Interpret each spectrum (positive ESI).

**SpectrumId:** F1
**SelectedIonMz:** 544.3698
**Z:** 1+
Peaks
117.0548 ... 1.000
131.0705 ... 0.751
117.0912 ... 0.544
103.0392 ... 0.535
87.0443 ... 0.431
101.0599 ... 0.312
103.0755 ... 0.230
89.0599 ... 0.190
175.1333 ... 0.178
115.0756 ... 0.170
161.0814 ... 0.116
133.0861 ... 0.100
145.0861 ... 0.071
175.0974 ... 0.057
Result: Likely formula C25H50O11 ([M+NH4]+, ion C25H54NO11+). Estimated probability 0.96. RT 7.3 min.
Peaks: 175.1333: C9H19O3+ | 175.0974: C8H15O4+ | 161.0814: C7H13O4+ | 145.0861: C7H13O3+ | 131.0705: C6H11O3+ | 117.0912: C6H13O2+ | 117.0548: C5H9O3+ | 115.0756: C6H11O2+ | 103.0755: C5H11O2+ | 103.0392: C4H7O3+ | 101.0599: C5H9O2+ | 89.0599: C4H9O2+ | 87.0443: C4H7O2+

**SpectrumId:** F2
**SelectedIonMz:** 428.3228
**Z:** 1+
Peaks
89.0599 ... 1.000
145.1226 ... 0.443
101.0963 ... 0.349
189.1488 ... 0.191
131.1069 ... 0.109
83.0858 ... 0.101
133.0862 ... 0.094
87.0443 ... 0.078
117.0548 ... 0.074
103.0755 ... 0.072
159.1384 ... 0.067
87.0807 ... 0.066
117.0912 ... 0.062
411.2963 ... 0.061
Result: Likely formula C20H42O8 ([M+NH4]+, ion C20H46NO8+). Likely class: Organooxygen compounds. Estimated probability 0.95. RT 7.4 min.
Peaks: 411.2963: C20H43O8+ (NH3 lost) | 189.1488: C10H21O3+ | 159.1384: C9H19O2+ | 145.1226: C8H17O2+ | 131.1069: C7H15O2+ | 117.0912: C6H13O2+ | 117.0548: C5H9O3+ | 103.0755: C5H11O2+ | 101.0963: C6H13O+ | 89.0599: C4H9O2+ | 87.0807: C5H11O+ | 87.0443: C4H7O2+ | 83.0858: C6H11+

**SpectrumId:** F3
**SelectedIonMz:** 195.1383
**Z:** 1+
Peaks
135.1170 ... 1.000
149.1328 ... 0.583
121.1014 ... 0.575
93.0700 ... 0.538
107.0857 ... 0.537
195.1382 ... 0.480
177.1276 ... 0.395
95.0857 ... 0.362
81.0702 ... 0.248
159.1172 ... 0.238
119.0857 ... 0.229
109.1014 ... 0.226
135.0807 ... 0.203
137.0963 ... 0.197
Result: The ion is C12H19O2+. Estimated probability 1.00. RT 7.4 min.
Peaks: 195.1382: C12H19O2+ precursor | 177.1276: C12H17O+ (H2O lost) | 159.1172: C12H15+ (2 H2O lost) | 149.1328: C11H17+ (CH2O2 lost) | 137.0963: C9H13O+ (C3H6O lost) | 135.1170: C10H15+ (C2H4O2 lost) | 135.0807: C9H11O+ (C3H8O lost) | 121.1014: C9H13+ (C3H6O2 lost) | 119.0857: C9H11+ (C3H8O2 lost) | 109.1014: C8H13+ (C4H6O2 lost) | 107.0857: C8H11+ (C4H8O2 lost) | 95.0857: C7H11+ (C5H8O2 lost) | 93.0700: C7H9+ (C5H10O2 lost) | 81.0702: C6H9+ (C6H10O2 lost)

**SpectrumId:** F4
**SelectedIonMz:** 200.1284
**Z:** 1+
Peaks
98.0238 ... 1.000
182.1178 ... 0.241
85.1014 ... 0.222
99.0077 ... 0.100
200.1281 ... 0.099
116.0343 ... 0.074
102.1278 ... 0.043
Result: The ion is C10H18NO3+. Likely class: Fatty Acyls. Estimated probability 1.00. RT 7.4 min.
Peaks: 200.1281: C10H18NO3+ precursor | 182.1178: C10H16NO2+ (H2O lost) | 116.0343: C4H6NO3+ (C6H12 lost) | 102.1278: C6H16N+ (C4H2O3 lost) | 99.0077: C4H3O3+ (C6H15N lost) | 98.0238: C4H4NO2+ (C6H14O lost) | 85.1014: C6H13+ (C4H5NO3 lost)

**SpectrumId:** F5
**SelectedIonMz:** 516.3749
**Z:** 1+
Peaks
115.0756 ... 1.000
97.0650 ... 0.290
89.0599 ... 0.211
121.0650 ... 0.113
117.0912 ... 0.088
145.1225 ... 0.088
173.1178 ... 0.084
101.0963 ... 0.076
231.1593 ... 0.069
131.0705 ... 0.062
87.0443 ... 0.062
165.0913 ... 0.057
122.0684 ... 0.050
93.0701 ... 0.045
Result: Likely formula C24H50O10 ([M+NH4]+, ion C24H54NO10+). Estimated probability 0.93. RT 7.4 min.
Peaks: 231.1593: C12H23O4+ | 173.1178: C9H17O3+ | 165.0913: C10H13O2+ | 145.1225: C8H17O2+ | 131.0705: C6H11O3+ | 121.0650: C8H9O+ | 117.0912: C6H13O2+ | 115.0756: C6H11O2+ | 101.0963: C6H13O+ | 97.0650: C6H9O+ | 93.0701: C7H9+ | 89.0599: C4H9O2+ | 87.0443: C4H7O2+

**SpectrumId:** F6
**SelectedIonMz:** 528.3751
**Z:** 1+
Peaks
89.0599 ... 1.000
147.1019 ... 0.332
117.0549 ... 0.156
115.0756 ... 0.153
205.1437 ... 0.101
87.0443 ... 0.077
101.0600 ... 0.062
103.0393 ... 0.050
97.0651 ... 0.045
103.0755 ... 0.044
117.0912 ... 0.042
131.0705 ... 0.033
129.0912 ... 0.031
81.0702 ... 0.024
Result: The ion is C25H54NO10+. This ion alone may not settle the call. Estimated probability 0.91. RT 7.4 min.
Peaks: 205.1437: C10H21O4+ | 147.1019: C7H15O3+ | 117.0912: C6H13O2+ | 117.0549: C5H9O3+ | 115.0756: C6H11O2+ | 103.0755: C5H11O2+ | 103.0393: C4H7O3+ | 101.0600: C5H9O2+ | 97.0651: C6H9O+ | 89.0599: C4H9O2+ | 87.0443: C4H7O2+

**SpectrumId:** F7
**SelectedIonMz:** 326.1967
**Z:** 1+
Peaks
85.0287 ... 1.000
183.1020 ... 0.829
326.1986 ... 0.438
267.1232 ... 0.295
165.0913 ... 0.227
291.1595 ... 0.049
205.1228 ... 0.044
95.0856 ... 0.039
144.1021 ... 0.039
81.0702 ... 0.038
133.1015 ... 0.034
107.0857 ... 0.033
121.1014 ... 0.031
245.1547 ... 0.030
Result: Lipid: CAR 10:3;O (C17H27NO5, [M+H]+). RT 7.5 min.
Peaks: 326.1986: C17H28NO5+ precursor | 291.1595: C17H23O4+ (H2O + NH3 lost) | 267.1232: C14H19O5+ (C3H9N lost) | 205.1228: C13H17O2+ (C4H11NO3 lost) | 183.1020: C10H15O3+ (C7H13NO2 lost) | 165.0913: C10H13O2+ (C7H15NO3 lost) | 85.0287: C4H5O2+

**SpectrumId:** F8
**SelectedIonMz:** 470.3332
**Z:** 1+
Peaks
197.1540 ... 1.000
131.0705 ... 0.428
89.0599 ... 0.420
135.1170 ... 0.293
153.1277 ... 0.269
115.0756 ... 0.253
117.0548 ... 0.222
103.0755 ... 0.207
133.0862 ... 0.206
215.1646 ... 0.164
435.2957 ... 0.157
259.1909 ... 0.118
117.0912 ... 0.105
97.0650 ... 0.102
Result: Likely formula C22H44O9 ([M+NH4]+, ion C22H48NO9+). Estimated probability 0.95. RT 7.5 min.
Peaks: 435.2957: C22H43O8+ (H2O + NH3 lost) | 215.1646: C12H23O3+ | 197.1540: C12H21O2+ | 153.1277: C10H17O+ | 135.1170: C10H15+ | 131.0705: C6H11O3+ | 117.0912: C6H13O2+ | 117.0548: C5H9O3+ | 115.0756: C6H11O2+ | 103.0755: C5H11O2+ | 97.0650: C6H9O+ | 89.0599: C4H9O2+
Possible structures for C22H44O9 [M+NH4]+ (probability): O=C(CCCCCCCCCO)OCCOCCOCCOCCOCCOCCO (in silico) (12%) | something else (88%)

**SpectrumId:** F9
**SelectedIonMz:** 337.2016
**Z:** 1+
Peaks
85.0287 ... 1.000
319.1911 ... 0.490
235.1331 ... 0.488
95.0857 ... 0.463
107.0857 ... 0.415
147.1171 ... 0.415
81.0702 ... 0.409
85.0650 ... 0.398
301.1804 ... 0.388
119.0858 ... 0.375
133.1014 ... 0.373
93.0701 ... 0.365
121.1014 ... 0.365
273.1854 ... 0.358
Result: Likely formula C19H28O5 ([M+H]+, ion C19H29O5+). Estimated probability 0.84. RT 7.5 min.
Peaks: 319.1911: C19H27O4+ (H2O lost) | 301.1804: C19H25O3+ (2 H2O lost) | 273.1854: C18H25O2+ (CH2O2 + H2O lost) | 235.1331: C14H19O3+ (C5H10O2 lost) | 147.1171: C11H15+ (C8H14O5 lost) | 121.1014: C9H13+ | 119.0858: C9H11+ | 107.0857: C8H11+ | 95.0857: C7H11+ | 93.0701: C7H9+ | 85.0650: C5H9O+ | 85.0287: C4H5O2+ | 81.0702: C6H9+

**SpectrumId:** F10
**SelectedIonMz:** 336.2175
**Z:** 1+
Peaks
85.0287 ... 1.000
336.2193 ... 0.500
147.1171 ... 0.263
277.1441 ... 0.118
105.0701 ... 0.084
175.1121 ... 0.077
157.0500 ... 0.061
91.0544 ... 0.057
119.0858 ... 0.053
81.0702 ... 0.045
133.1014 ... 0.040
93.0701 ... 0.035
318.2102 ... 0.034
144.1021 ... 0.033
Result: The ion is C19H30NO4+. Estimated probability 1.00. RT 7.5 min.
Peaks: 336.2193: C19H30NO4+ precursor | 277.1441: C16H21O4+ (C3H9N lost) | 175.1121: C12H15O+ (C7H15NO3 lost) | 157.0500: C7H9O4+ (C12H21N lost) | 147.1171: C11H15+ (C8H15NO4 lost) | 119.0858: C9H11+ | 105.0701: C8H9+ | 91.0544: C7H7+ | 85.0287: C4H5O2+ | 81.0702: C6H9+

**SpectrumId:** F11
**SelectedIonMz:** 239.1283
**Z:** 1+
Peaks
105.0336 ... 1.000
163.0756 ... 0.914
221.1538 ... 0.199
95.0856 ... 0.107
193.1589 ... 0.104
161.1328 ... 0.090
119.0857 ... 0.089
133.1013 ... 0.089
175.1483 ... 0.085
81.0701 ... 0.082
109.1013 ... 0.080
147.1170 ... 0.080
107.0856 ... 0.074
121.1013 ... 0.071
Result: Likely formula C13H18O4 ([M+H]+, ion C13H19O4+). Estimated probability 0.91. RT 7.5 min.
Peaks: 163.0756: C10H11O2+ (C3H8O2 lost) | 161.1328: C12H17+ (CH2O4 lost) | 147.1170: C11H15+ (C2H4O4 lost) | 121.1013: C9H13+ (C4H6O4 lost) | 119.0857: C9H11+ (C4H8O4 lost) | 109.1013: C8H13+ (C5H6O4 lost) | 107.0856: C8H11+ (C5H8O4 lost) | 105.0336: C7H5O+ (C6H14O3 lost) | 95.0856: C7H11+ (C6H8O4 lost) | 81.0701: C6H9+ (C7H10O4 lost)

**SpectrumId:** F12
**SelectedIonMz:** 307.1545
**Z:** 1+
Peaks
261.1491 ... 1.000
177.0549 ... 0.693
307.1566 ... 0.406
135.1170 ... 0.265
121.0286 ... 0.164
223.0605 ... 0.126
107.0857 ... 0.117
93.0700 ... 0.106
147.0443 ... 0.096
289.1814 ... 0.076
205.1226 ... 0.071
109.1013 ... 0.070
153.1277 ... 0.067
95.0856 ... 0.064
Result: The ion is C17H23O5+. Estimated probability 0.99. RT 7.6 min.
Peaks: 307.1566: C17H23O5+ precursor | 261.1491: C16H21O3+ (CH2O2 lost) | 223.0605: C11H11O5+ (C6H12 lost) | 205.1226: C13H17O2+ (C4H6O3 lost) | 177.0549: C10H9O3+ (C7H14O2 lost) | 153.1277: C10H17O+ (C7H6O4 lost) | 147.0443: C9H7O2+ (C8H16O3 lost) | 135.1170: C10H15+ (C7H8O5 lost) | 121.0286: C7H5O2+ (C10H18O3 lost) | 109.1013: C8H13+ (C9H10O5 lost) | 107.0857: C8H11+ | 95.0856: C7H11+ | 93.0700: C7H9+

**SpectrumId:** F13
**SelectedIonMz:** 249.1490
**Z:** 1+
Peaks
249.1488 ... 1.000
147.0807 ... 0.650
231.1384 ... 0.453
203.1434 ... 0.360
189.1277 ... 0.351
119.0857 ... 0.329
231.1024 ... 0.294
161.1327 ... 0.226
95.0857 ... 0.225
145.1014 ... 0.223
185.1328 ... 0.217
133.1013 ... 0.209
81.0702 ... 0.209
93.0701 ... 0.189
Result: Likely formula C15H20O3 ([M+H]+, ion C15H21O3+). Estimated probability 0.79. RT 7.6 min.
Peaks: 249.1488: C15H21O3+ precursor | 231.1384: C15H19O2+ (H2O lost) | 203.1434: C14H19O+ (CH2O2 lost) | 189.1277: C13H17O+ (C2H4O2 lost) | 185.1328: C14H17+ (CH2O2 + H2O lost) | 161.1327: C12H17+ (C3H4O3 lost) | 147.0807: C10H11O+ (C5H10O2 lost) | 145.1014: C11H13+ (C4H8O3 lost) | 119.0857: C9H11+ (C6H10O3 lost) | 95.0857: C7H11+ (C8H10O3 lost) | 93.0701: C7H9+ (C8H12O3 lost) | 81.0702: C6H9+ (C9H12O3 lost)

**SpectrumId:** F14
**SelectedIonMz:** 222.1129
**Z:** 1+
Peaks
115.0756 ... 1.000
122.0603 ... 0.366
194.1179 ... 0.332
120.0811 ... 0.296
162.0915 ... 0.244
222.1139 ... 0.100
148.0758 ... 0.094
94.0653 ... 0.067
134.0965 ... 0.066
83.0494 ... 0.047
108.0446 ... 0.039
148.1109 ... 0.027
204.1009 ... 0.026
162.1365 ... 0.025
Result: The ion is C12H16NO3+. Estimated probability 1.00. RT 7.6 min.
Peaks: 222.1139: C12H16NO3+ precursor | 194.1179: C11H16NO2+ (CO lost) | 162.0915: C10H12NO+ (C2H4O2 lost) | 148.0758: C9H10NO+ (C3H6O2 lost) | 134.0965: C9H12N+ (C3H4O3 lost) | 122.0603: C7H8NO+ (C5H8O2 lost) | 120.0811: C8H10N+ (C4H6O3 lost) | 115.0756: C6H11O2+ (C6H5NO lost) | 94.0653: C6H8N+ (C6H8O3 lost) | 83.0494: C5H7O+ (C7H9NO2 lost)

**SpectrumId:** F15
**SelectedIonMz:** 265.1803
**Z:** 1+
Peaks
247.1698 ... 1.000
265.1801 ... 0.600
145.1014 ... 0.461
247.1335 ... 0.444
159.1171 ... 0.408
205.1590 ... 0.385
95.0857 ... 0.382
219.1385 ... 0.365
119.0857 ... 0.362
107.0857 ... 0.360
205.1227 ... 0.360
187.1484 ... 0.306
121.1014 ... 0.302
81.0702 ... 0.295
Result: The ion is C16H25O3+. Estimated probability 0.99. RT 7.6 min.
Peaks: 265.1801: C16H25O3+ precursor | 247.1698: C16H23O2+ (H2O lost) | 219.1385: C14H19O2+ (C2H6O lost) | 205.1590: C14H21O+ (C2H4O2 lost) | 205.1227: C13H17O2+ (C3H8O lost) | 187.1484: C14H19+ (C2H6O3 lost) | 159.1171: C12H15+ (C4H10O3 lost) | 145.1014: C11H13+ (C5H12O3 lost) | 121.1014: C9H13+ (C7H12O3 lost) | 119.0857: C9H11+ (C7H14O3 lost) | 107.0857: C8H11+ (C8H14O3 lost) | 95.0857: C7H11+ (C9H14O3 lost) | 81.0702: C6H9+ (C10H16O3 lost)

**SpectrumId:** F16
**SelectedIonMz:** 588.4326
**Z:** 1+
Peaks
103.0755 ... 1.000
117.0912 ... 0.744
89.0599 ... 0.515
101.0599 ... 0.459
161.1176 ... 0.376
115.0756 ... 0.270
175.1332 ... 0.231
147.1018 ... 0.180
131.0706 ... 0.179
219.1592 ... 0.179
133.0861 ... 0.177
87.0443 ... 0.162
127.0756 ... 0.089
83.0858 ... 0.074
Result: Likely formula C28H58O11 ([M+NH4]+, ion C28H62NO11+). Estimated probability 0.94. RT 7.6 min.
Peaks: 219.1592: C11H23O4+ | 175.1332: C9H19O3+ | 161.1176: C8H17O3+ | 147.1018: C7H15O3+ | 131.0706: C6H11O3+ | 127.0756: C7H11O2+ | 117.0912: C6H13O2+ | 115.0756: C6H11O2+ | 103.0755: C5H11O2+ | 101.0599: C5H9O2+ | 89.0599: C4H9O2+ | 87.0443: C4H7O2+ | 83.0858: C6H11+

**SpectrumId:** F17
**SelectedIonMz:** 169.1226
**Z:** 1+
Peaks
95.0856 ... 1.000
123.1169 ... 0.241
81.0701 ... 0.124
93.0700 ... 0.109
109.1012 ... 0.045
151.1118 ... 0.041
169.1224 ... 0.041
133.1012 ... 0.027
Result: The ion is C10H17O2+. Estimated probability 1.00. RT 7.7 min.
Peaks: 169.1224: C10H17O2+ precursor | 151.1118: C10H15O+ (H2O lost) | 123.1169: C9H15+ (CH2O2 lost) | 109.1012: C8H13+ (C2H4O2 lost) | 95.0856: C7H11+ (C3H6O2 lost) | 93.0700: C7H9+ (C3H8O2 lost) | 81.0701: C6H9+ (C4H8O2 lost)

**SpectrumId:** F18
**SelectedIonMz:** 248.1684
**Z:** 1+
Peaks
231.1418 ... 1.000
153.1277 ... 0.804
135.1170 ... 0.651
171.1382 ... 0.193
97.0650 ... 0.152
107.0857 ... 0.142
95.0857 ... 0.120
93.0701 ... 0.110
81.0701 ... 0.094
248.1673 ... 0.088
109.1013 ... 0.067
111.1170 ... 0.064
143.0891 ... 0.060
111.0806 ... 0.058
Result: The ion is C12H26NO2S+. Estimated probability 0.98. RT 7.7 min.
Peaks: 248.1673: C12H26NO2S+ precursor | 231.1418: C12H23O2S+ (NH3 lost) | 171.1382: C10H19O2+ (C2H7NS lost) | 153.1277: C10H17O+ (C2H9NOS lost) | 143.0891: C8H15S+ (C4H11NO2 lost) | 135.1170: C10H15+ (C2H11NO2S lost) | 111.1170: C8H15+ (C4H11NO2S lost) | 111.0806: C7H11O+ (C5H15NOS lost) | 109.1013: C8H13+ (C4H13NO2S lost) | 107.0857: C8H11+ (C4H15NO2S lost) | 97.0650: C6H9O+ (C6H17NOS lost) | 95.0857: C7H11+ (C5H15NO2S lost) | 93.0701: C7H9+ (C5H17NO2S lost) | 81.0701: C6H9+ (C6H17NO2S lost)

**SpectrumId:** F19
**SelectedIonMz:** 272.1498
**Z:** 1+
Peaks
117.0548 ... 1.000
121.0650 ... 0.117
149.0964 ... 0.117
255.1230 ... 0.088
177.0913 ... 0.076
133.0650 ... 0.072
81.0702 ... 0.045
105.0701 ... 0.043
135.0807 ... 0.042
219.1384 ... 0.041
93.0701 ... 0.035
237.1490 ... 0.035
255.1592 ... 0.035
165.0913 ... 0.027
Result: Likely formula C13H18O5 ([M+NH4]+, ion C13H22NO5+). Estimated probability 0.98. RT 7.7 min.
Peaks: 255.1230: C13H19O5+ (NH3 lost) | 177.0913: C11H13O2+ (C2H9NO3 lost) | 149.0964: C10H13O+ (C3H9NO4 lost) | 135.0807: C9H11O+ (C4H11NO4 lost) | 133.0650: C9H9O+ (C4H13NO4 lost) | 121.0650: C8H9O+ (C5H13NO4 lost) | 117.0548: C5H9O3+ (C8H13NO2 lost) | 105.0701: C8H9+ (C5H13NO5 lost) | 81.0702: C6H9+ (C7H13NO5 lost)

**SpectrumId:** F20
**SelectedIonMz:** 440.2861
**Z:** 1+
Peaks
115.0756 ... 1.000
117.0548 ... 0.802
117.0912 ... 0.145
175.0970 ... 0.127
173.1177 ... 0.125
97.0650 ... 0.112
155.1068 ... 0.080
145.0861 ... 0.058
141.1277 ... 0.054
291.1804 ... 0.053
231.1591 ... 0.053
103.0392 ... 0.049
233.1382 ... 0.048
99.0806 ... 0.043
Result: Likely formula C20H38O9 ([M+NH4]+, ion C20H42NO9+). Estimated probability 0.94. RT 7.7 min.
Peaks: 291.1804: C14H27O6+ (C6H15NO3 lost) | 233.1382: C11H21O5+ | 231.1591: C12H23O4+ | 175.0970: C8H15O4+ | 173.1177: C9H17O3+ | 155.1068: C9H15O2+ | 145.0861: C7H13O3+ | 141.1277: C9H17O+ | 117.0912: C6H13O2+ | 117.0548: C5H9O3+ | 115.0756: C6H11O2+ | 103.0392: C4H7O3+ | 99.0806: C6H11O+ | 97.0650: C6H9O+

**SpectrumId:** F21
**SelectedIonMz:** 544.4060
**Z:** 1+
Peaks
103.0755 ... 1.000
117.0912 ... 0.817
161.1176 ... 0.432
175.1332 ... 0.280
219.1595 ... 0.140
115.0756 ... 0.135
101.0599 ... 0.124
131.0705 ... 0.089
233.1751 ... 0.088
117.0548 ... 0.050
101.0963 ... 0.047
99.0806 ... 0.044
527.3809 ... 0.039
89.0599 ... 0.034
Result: Likely formula C26H54O10 ([M+NH4]+, ion C26H58NO10+). Estimated probability 0.99. RT 7.7 min.
Peaks: 233.1751: C12H25O4+ | 219.1595: C11H23O4+ | 175.1332: C9H19O3+ | 161.1176: C8H17O3+ | 131.0705: C6H11O3+ | 117.0912: C6H13O2+ | 117.0548: C5H9O3+ | 115.0756: C6H11O2+ | 103.0755: C5H11O2+ | 101.0963: C6H13O+ | 101.0599: C5H9O2+ | 99.0806: C6H11O+
Possible structures for C26H54O10 [M+NH4]+ (probability): CC(O)COC(C)COC(C)COC(C)COC(C)COC(C)COC(C)COC(C)COCCO (in silico) (15%) | CCOCC(O)COC(C)COC(C)COC(C)COC(C)COC(C)COC(C)COC(C)CO (5%) | CC(CO)OCC(C)OCC(C)OCC(C)OCC(C)OCC(C)OCC(C)OCC(C)OCCO (in silico) (5%) | something else (75%)

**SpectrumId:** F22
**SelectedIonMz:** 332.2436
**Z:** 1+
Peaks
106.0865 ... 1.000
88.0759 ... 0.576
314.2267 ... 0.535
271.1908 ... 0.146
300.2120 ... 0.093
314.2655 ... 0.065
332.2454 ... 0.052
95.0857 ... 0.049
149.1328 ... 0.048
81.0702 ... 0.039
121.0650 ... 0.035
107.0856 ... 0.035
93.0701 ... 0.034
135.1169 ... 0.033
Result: Likely formula C17H33NO5 ([M+H]+, ion C17H34NO5+). Estimated probability 0.98. RT 7.7 min.
Peaks: 332.2454: C17H34NO5+ precursor | 271.1908: C15H27O4+ (C2H7NO lost) | 149.1328: C11H17+ (C6H17NO5 lost) | 106.0865: C4H12NO2+ | 95.0857: C7H11+ | 88.0759: C4H10NO+
Possible structures for C17H33NO5 [M+H]+ (probability): O=C(O)CCCCCCCCCCCC(=O)OCCNCCO (in silico) (16%) | something else (84%)

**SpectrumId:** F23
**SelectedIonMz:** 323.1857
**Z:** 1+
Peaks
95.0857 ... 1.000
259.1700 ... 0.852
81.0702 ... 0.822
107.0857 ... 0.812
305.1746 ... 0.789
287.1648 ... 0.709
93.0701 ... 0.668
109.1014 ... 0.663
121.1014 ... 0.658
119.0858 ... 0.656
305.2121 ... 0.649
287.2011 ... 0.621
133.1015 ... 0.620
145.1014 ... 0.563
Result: Likely formula C18H26O5 ([M+H]+, ion C18H27O5+). Estimated probability 0.72. RT 7.7 min.
Peaks: 305.1746: C18H25O4+ (H2O lost) | 287.1648: C18H23O3+ (2 H2O lost) | 259.1700: C17H23O2+ (CH2O2 + H2O lost) | 145.1014: C11H13+ (C7H14O5 lost) | 121.1014: C9H13+ | 119.0858: C9H11+ | 109.1014: C8H13+ | 107.0857: C8H11+ | 95.0857: C7H11+ | 93.0701: C7H9+ | 81.0702: C6H9+

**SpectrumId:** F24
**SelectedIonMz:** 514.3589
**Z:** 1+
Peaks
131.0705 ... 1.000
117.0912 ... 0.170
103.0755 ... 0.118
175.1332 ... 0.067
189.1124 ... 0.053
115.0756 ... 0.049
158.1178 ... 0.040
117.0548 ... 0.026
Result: Likely formula C24H48O10 ([M+NH4]+, ion C24H52NO10+). Estimated probability 0.98. RT 7.7 min.
Peaks: 189.1124: C9H17O4+ | 175.1332: C9H19O3+ | 131.0705: C6H11O3+ | 117.0912: C6H13O2+ | 115.0756: C6H11O2+ | 103.0755: C5H11O2+
Possible structures for C24H48O10 [M+NH4]+ (probability): CC(O)COC(C)COC(C)COC(C)COC(C)COC(C)COC(C)COC(C)C(=O)O (in silico) (13%) | CC(O)COC(C)COC(C)COC(C)COC(C)COC(C)COC(C)COCCC(=O)O (10%) | CC(O)COC(C)COC(C)COC(C)C(=O)OC(C)COC(C)COC(C)COC(C)CO (4%) | something else (73%)

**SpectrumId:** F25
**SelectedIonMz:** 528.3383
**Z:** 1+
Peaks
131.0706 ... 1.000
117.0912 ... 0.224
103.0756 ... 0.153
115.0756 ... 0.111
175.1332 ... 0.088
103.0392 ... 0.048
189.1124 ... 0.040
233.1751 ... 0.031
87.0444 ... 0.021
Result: Likely formula C24H46O11 ([M+NH4]+, ion C24H50NO11+). Estimated probability 0.98. RT 7.8 min.
Peaks: 189.1124: C9H17O4+ | 175.1332: C9H19O3+ | 131.0706: C6H11O3+ | 117.0912: C6H13O2+ | 115.0756: C6H11O2+ | 103.0756: C5H11O2+ | 103.0392: C4H7O3+

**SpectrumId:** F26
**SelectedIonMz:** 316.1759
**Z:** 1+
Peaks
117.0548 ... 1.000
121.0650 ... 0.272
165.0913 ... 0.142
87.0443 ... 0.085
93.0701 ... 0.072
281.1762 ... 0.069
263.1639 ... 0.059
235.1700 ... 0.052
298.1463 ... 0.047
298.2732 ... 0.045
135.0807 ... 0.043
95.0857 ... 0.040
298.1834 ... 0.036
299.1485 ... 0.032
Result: Likely formula C15H22O6 ([M+NH4]+, ion C15H26NO6+). Estimated probability 0.95. RT 7.8 min.
Peaks: 165.0913: C10H13O2+ (C5H13NO4 lost) | 135.0807: C9H11O+ (C6H15NO5 lost) | 121.0650: C8H9O+ (C7H17NO5 lost) | 117.0548: C5H9O3+ (C10H17NO3 lost) | 93.0701: C7H9+ | 87.0443: C4H7O2+
Possible structures for C15H22O6 [M+NH4]+ (probability): methyl 2-[2-[2-(2-phenoxyethoxy)ethoxy]ethoxy]acetate, COC(=O)COCCOCCOCCOc1ccccc1 (43%) | something else (57%)

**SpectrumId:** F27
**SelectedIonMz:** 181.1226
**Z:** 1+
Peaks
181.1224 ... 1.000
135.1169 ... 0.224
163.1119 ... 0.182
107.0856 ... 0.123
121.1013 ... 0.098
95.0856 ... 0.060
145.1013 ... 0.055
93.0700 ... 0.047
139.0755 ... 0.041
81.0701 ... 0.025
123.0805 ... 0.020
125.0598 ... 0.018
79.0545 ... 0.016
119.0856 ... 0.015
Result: Level 2: Dihydroactinidiolide | C11H16O2 | [M+H]+ | CC1(C)CCCC2(C)OC(=O)C=C12. RT 7.8 min.
Peaks: 181.1224: C11H17O2+ precursor | 163.1119: C11H15O+ (H2O lost) | 145.1013: C11H13+ (2 H2O lost) | 139.0755: C8H11O2+ (C3H6 lost) | 135.1169: C10H15+ (CH2O2 lost) | 125.0598: C7H9O2+ (C4H8 lost) | 123.0805: C8H11O+ (C3H6O lost) | 121.1013: C9H13+ (C2H4O2 lost) | 119.0856: C9H11+ (C2H6O2 lost) | 107.0856: C8H11+ (C3H6O2 lost) | 95.0856: C7H11+ (C4H6O2 lost) | 93.0700: C7H9+ (C4H8O2 lost) | 81.0701: C6H9+ (C5H8O2 lost) | 79.0545: C6H7+ (C5H10O2 lost)

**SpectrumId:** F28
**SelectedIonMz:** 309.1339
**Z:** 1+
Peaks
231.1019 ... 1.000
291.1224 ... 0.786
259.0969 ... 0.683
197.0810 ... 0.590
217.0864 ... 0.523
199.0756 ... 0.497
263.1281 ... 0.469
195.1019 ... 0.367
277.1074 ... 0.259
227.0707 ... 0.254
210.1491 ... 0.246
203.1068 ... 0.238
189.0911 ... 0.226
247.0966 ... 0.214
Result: Likely formula C16H20O6 ([M+H]+, ion C16H21O6+). Estimated probability 0.96. RT 7.8 min.
Peaks: 291.1224: C16H19O5+ (H2O lost) | 277.1074: C15H17O5+ (CH4O lost) | 263.1281: C15H19O4+ (CH2O2 lost) | 259.0969: C15H15O4+ (CH6O2 lost) | 247.0966: C14H15O4+ (C2H6O2 lost) | 231.1019: C14H15O3+ (C2H6O3 lost) | 227.0707: C14H11O3+ (C2H10O3 lost) | 217.0864: C13H13O3+ (C3H8O3 lost) | 203.1068: C13H15O2+ (C3H6O4 lost) | 199.0756: C13H11O2+ (C3H10O4 lost) | 197.0810: C10H13O4+ (C6H8O2 lost) | 195.1019: C11H15O3+ (C5H6O3 lost) | 189.0911: C12H13O2+ (C4H8O4 lost)
Possible structures for C16H20O6 [M+H]+ (probability): COC1=C(OC)C(=O)C(CCC2(C)CCC(=O)O2)=C(C)C1=O (30%) | COC1=C(OC)C(=O)C(CC=C(C)CCC(=O)O)=C(C)C1=O (17%) | COCC12C(=O)C(OC)=CC(=O)C1CC=C(C)C2CC(=O)O (9%) | C=CCC1=C(C(C)(C)CC(=O)O)C(=O)C(OC)=C(OC)C1=O (4%) | something else (40%)

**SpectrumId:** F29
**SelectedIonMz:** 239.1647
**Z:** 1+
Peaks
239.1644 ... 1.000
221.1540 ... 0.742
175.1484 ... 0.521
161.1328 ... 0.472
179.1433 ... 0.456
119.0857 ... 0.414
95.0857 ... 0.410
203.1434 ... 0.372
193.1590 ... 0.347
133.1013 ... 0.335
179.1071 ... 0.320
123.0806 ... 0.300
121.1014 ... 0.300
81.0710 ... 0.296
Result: The ion is C14H23O3+. Estimated probability 1.00. RT 7.9 min.
Peaks: 239.1644: C14H23O3+ precursor | 221.1540: C14H21O2+ (H2O lost) | 203.1434: C14H19O+ (2 H2O lost) | 193.1590: C13H21O+ (CH2O2 lost) | 179.1433: C12H19O+ (C2H4O2 lost) | 179.1071: C11H15O2+ (C3H8O lost) | 175.1484: C13H19+ (CH2O2 + H2O lost) | 161.1328: C12H17+ (C2H6O3 lost) | 123.0806: C8H11O+ (C6H12O2 lost) | 121.1014: C9H13+ (C5H10O3 lost) | 119.0857: C9H11+ (C5H12O3 lost) | 95.0857: C7H11+ (C7H12O3 lost)

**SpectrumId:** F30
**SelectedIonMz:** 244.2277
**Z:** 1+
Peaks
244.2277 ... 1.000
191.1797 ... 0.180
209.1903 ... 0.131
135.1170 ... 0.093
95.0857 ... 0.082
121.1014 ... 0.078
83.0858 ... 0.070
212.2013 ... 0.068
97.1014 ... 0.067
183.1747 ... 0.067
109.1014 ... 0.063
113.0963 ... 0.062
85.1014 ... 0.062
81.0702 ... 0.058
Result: The ion is C14H30NO2+. Estimated probability 1.00. RT 7.9 min.
Peaks: 244.2277: C14H30NO2+ precursor | 212.2013: C13H26NO+ (CH4O lost) | 209.1903: C14H25O+ (H2O + NH3 lost) | 191.1797: C14H23+ (2 H2O + NH3 lost) | 183.1747: C12H23O+ (C2H7NO lost) | 121.1014: C9H13+ (C5H17NO2 lost) | 113.0963: C7H13O+ (C7H17NO lost) | 109.1014: C8H13+ (C6H17NO2 lost) | 97.1014: C7H13+ (C7H17NO2 lost) | 95.0857: C7H11+ (C7H19NO2 lost) | 85.1014: C6H13+ (C8H17NO2 lost) | 83.0858: C6H11+ (C8H19NO2 lost) | 81.0702: C6H9+ (C8H21NO2 lost)
Possible structures for C14H29NO2 [M+H]+ (probability): 3-hydroxytetradecanamide, CCCCCCCCCCCC(O)CC(N)=O (16%) | something else (84%)

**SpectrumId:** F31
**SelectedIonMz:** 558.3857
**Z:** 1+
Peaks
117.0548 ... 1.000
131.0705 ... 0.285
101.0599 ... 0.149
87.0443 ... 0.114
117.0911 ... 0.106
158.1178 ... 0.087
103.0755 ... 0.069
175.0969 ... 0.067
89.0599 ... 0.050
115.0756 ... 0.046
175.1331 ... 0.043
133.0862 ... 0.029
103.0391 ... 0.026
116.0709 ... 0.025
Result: Likely formula C26H52O11 ([M+NH4]+, ion C26H56NO11+). Estimated probability 0.96. RT 7.9 min.
Peaks: 175.1331: C9H19O3+ | 175.0969: C8H15O4+ | 158.1178: C8H16NO2+ | 131.0705: C6H11O3+ | 117.0911: C6H13O2+ | 117.0548: C5H9O3+ | 115.0756: C6H11O2+ | 103.0755: C5H11O2+ | 101.0599: C5H9O2+ | 89.0599: C4H9O2+ | 87.0443: C4H7O2+
Possible structures for C26H52O11 [M+NH4]+ (probability): CC(O)COC(C)COC(C)COC(C)COC(C)COC(C)COC(C)COC(C)COCC(=O)O (in silico) (9%) | CC(CO)OCC(C)OCC(C)OCC(C)OCC(C)OCC(C)OCC(C)OCC(C)OCC(=O)O (in silico) (3%) | something else (88%)

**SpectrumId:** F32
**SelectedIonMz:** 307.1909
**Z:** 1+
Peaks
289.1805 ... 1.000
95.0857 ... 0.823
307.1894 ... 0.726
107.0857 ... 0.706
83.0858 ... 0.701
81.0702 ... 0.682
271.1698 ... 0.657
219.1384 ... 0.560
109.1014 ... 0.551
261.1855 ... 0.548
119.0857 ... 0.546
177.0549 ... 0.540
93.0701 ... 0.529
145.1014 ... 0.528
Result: The ion is C18H27O4+. Estimated probability 1.00. RT 8.0 min.
Peaks: 307.1894: C18H27O4+ precursor | 289.1805: C18H25O3+ (H2O lost) | 271.1698: C18H23O2+ (2 H2O lost) | 261.1855: C17H25O2+ (CH2O2 lost) | 219.1384: C14H19O2+ (C4H8O2 lost) | 177.0549: C10H9O3+ (C8H18O lost) | 145.1014: C11H13+ (C7H14O4 lost) | 119.0857: C9H11+ (C9H16O4 lost) | 109.1014: C8H13+ (C10H14O4 lost) | 107.0857: C8H11+ | 95.0857: C7H11+ | 93.0701: C7H9+ | 83.0858: C6H11+ | 81.0702: C6H9+

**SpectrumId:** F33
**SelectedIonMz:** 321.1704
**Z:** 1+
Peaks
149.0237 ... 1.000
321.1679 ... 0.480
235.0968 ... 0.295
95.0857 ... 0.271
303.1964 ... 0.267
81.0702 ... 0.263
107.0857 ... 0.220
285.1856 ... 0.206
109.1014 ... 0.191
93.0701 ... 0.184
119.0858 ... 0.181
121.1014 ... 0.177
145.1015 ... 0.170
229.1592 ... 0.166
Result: The ion is C18H25O5+. Estimated probability 0.97. RT 8.0 min.
Peaks: 321.1679: C18H25O5+ precursor | 235.0968: C13H15O4+ (C5H10O lost) | 229.1592: C16H21O+ (C2H4O4 lost) | 149.0237: C8H5O3+ (C10H20O2 lost) | 145.1015: C11H13+ (C7H12O5 lost) | 121.1014: C9H13+ | 119.0858: C9H11+ | 109.1014: C8H13+ | 107.0857: C8H11+ | 95.0857: C7H11+ | 93.0701: C7H9+ | 81.0702: C6H9+

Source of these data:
Source given for the study: environmental samples
Instrument: Q Exactive
Run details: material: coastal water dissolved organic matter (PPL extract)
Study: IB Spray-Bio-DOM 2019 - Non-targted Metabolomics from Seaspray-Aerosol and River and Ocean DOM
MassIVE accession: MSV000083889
